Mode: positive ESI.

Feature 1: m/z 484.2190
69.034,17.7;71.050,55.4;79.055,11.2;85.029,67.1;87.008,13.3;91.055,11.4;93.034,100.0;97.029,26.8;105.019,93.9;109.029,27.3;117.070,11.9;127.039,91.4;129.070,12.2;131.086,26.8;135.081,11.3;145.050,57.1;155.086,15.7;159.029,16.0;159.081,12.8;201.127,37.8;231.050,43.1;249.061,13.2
C23H34NO10+; most likely C23H30O10 as [M+NH4]+. No structure assigned. (p = 0.99). It comes off at 5.8 min.
Assigned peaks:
  249.061 C9H13O8+
  231.050 C9H11O7+
  201.127 C14H17O+
  159.081 C11H11O+
  159.029 C6H7O5+
  155.086 C12H11+
  145.050 C6H9O4+
  135.081 C9H11O+
  131.086 C10H11+
  129.070 C10H9+
  127.039 C6H7O3+
  117.070 C9H9+
  109.029 C6H5O2+
  105.019 C3H5O4+
  97.029 C5H5O2+
  93.034 C6H5O+
  91.055 C7H7+
  87.008 C3H3O3+
  85.029 C4H5O2+
  79.055 C6H7+
  71.050 C4H7O+
  69.034 C4H5O+

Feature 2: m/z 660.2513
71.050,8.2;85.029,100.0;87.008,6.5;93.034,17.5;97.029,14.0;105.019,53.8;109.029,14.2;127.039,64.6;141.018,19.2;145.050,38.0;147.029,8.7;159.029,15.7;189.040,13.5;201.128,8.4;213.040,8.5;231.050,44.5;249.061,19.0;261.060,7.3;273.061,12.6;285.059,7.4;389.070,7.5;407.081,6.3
C29H42NO16+; most likely C29H38O16 as [M+NH4]+. No structure assigned. (p = 0.94). It comes off at 5.4 min.
Assigned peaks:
  407.081 C15H19O13+
  389.070 C15H17O12+
  273.061 C11H13O8+
  261.060 C10H13O8+
  249.061 C9H13O8+
  231.050 C9H11O7+
  213.040 C9H9O6+
  201.128 C14H17O+
  189.040 C7H9O6+
  159.029 C6H7O5+
  147.029 C5H7O5+
  145.050 C6H9O4+
  141.018 C6H5O4+
  127.039 C6H7O3+
  109.029 C6H5O2+
  105.019 C3H5O4+
  97.029 C5H5O2+
  93.034 C6H5O+
  87.008 C3H3O3+
  85.029 C4H5O2+
  71.050 C4H7O+

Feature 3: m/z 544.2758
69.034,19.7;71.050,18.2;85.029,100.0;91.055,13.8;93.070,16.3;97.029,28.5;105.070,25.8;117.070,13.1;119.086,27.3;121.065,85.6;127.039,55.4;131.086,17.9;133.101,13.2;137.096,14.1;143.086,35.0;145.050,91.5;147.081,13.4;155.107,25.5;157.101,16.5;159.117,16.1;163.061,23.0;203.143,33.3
C26H42NO11+; most likely C26H38O11 as [M+NH4]+. No structure assigned. (p = 0.94). It comes off at 6.1 min.
Assigned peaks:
  203.143 C14H19O+
  163.061 C6H11O5+
  159.117 C12H15+
  157.101 C12H13+
  155.107 C9H15O2+
  147.081 C10H11O+
  145.050 C6H9O4+
  143.086 C11H11+
  137.096 C9H13O+
  133.101 C10H13+
  131.086 C10H11+
  127.039 C6H7O3+
  121.065 C8H9O+
  119.086 C9H11+
  117.070 C9H9+
  105.070 C8H9+
  97.029 C5H5O2+
  93.070 C7H9+
  91.055 C7H7+
  85.029 C4H5O2+
  71.050 C4H7O+
  69.034 C4H5O+

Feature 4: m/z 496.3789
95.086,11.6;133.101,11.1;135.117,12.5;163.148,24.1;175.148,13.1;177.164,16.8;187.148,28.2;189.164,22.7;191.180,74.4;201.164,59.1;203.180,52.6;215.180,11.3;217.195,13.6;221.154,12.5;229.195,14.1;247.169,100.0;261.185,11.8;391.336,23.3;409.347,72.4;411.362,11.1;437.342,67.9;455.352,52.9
Ion formula probably C32H50NO3+. (p = 0.63). It comes off at 7.8 min.
Assigned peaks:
  455.352 C30H47O3+ (loss of C2H3N)
  437.342 C30H45O2+ (loss of C2H5NO)
  411.362 C29H47O+ (loss of C3H3NO2)
  409.347 C29H45O+ (loss of C3H5NO2)
  391.336 C29H43+
  261.185 C17H25O2+
  247.169 C16H23O2+
  229.195 C17H25+
  221.154 C14H21O2+
  217.195 C16H25+
  215.180 C16H23+
  203.180 C15H23+
  201.164 C15H21+
  191.180 C14H23+
  189.164 C14H21+
  187.148 C14H19+
  177.164 C13H21+
  175.148 C13H19+
  163.148 C12H19+
  135.117 C10H15+
  133.101 C10H13+
  95.086 C7H11+

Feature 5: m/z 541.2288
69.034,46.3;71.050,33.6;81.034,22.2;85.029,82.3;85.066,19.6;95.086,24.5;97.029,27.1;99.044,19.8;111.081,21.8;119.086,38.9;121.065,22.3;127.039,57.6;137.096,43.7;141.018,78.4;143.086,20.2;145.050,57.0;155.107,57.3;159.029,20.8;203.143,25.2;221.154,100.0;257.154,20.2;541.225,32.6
The ion is C26H37O12+. (p = 0.93). It comes off at 6.1 min.
Assigned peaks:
  541.225 C26H37O12+ precursor
  257.154 C17H21O2+
  221.154 C14H21O2+
  203.143 C14H19O+
  159.029 C6H7O5+
  155.107 C9H15O2+
  145.050 C6H9O4+
  143.086 C11H11+
  141.018 C6H5O4+
  137.096 C9H13O+
  127.039 C6H7O3+
  121.065 C8H9O+
  119.086 C9H11+
  111.081 C7H11O+
  99.044 C5H7O2+
  97.029 C5H5O2+
  95.086 C7H11+
  85.066 C5H9O+
  85.029 C4H5O2+
  81.034 C5H5O+
  71.050 C4H7O+
  69.034 C4H5O+

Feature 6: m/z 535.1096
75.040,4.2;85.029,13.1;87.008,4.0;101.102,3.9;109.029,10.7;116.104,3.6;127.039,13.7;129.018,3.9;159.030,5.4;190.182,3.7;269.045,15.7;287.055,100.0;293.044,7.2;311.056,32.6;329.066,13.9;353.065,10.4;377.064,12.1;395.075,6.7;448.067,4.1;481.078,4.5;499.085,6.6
C24H23O14+; most likely C24H22O14 as [M+H]+. No structure assigned. (p = 0.97). It comes off at 5.6 min.
Assigned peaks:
  499.085 C24H19O12+ (loss of 2 H2O)
  481.078 C24H17O11+ (loss of 3 H2O)
  395.075 C21H15O8+
  377.064 C21H13O7+
  353.065 C19H13O7+
  329.066 C17H13O7+
  311.056 C17H11O6+
  293.044 C17H9O5+
  287.055 C15H11O6+
  269.045 C15H9O5+
  159.030 C6H7O5+
  127.039 C6H7O3+
  109.029 C6H5O2+
  85.029 C4H5O2+

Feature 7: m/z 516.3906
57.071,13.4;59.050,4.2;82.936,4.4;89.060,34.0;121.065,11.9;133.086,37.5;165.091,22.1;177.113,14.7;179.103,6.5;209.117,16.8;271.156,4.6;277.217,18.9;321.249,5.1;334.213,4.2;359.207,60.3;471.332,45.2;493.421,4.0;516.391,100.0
C28H54NO7+; most likely C28H50O7 as [M+NH4]+. No structure assigned. (p = 0.90). It comes off at 8.2 min.
Assigned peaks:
  516.391 C28H54NO7+ precursor
  471.332 C26H47O7+ (loss of C2H7N)
  359.207 C18H31O7+
  277.217 C18H29O2+
  209.117 C12H17O3+
  165.091 C10H13O2+
  121.065 C8H9O+
  59.050 C3H7O+
  57.071 C4H9+

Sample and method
Organism or sample type: Lobelia cardinalis
MS platform: Orbitrap Fusion
Material: flower
Setting: botanical garden, adult live plants
Project: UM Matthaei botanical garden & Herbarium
Keywords: Plant peptides
